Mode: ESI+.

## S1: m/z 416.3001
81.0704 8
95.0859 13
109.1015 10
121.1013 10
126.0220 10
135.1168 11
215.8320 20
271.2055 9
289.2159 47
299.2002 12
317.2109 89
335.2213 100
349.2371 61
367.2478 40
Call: Ion C22H42NO6+, likely [M+NH4]+ of C22H38O6; structure open. Estimated probability 0.98. RT = 599 s.
Assigned peaks: 81.0704 C6H9+; 95.0859 C7H11+; 109.1015 C8H13+; 121.1013 C9H13+; 135.1168 C10H15+; 271.2055 C19H27O+; 289.2159 C19H29O2+; 299.2002 C20H27O2+; 317.2109 C20H29O3+ (loss of C2H13NO3); 335.2213 C20H31O4+ (loss of C2H11NO2); 349.2371 C21H33O4+ (loss of CH9NO2); 367.2478 C21H35O5+ (loss of CH7NO)

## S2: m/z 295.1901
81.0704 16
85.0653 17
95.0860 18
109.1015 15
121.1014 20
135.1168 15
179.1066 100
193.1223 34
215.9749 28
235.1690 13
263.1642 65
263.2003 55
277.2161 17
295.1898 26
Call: Ion formula C17H27O4+; adduct and structure open. Estimated probability 1.00. RT = 599 s.
Assigned peaks: 81.0704 C6H9+; 85.0653 C5H9O+; 95.0860 C7H11+; 109.1015 C8H13+; 121.1014 C9H13+; 135.1168 C10H15+; 179.1066 C11H15O2+; 193.1223 C12H17O2+; 235.1690 C15H23O2+ (loss of C2H4O2); 263.1642 C16H23O3+ (loss of CH4O); 295.1898 C17H27O4+ precursor

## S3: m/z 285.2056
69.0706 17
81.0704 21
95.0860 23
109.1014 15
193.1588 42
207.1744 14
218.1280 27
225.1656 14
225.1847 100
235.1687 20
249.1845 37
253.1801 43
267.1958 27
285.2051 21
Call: Ion formula C16H29O4+; adduct and structure open. Estimated probability 1.00. RT = 600 s.
Assigned peaks: 69.0706 C5H9+; 81.0704 C6H9+; 95.0860 C7H11+; 109.1014 C8H13+; 193.1588 C13H21O+ (loss of C3H8O3); 207.1744 C14H23O+ (loss of C2H6O3); 225.1847 C14H25O2+ (loss of C2H4O2); 235.1687 C15H23O2+ (loss of CH6O2); 249.1845 C16H25O2+ (loss of 2 H2O); 253.1801 C15H25O3+ (loss of CH4O); 267.1958 C16H27O3+ (loss of H2O); 285.2051 C16H29O4+ precursor

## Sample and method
Source given for the study: environmental samples
Extract: PPL solid-phase extraction
Method: laboratory 8
Material: algae extract 15% in marine DOM
Dataset: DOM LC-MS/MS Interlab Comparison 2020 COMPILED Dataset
Keywords: Dissolved Organic Matter, interlab comparison
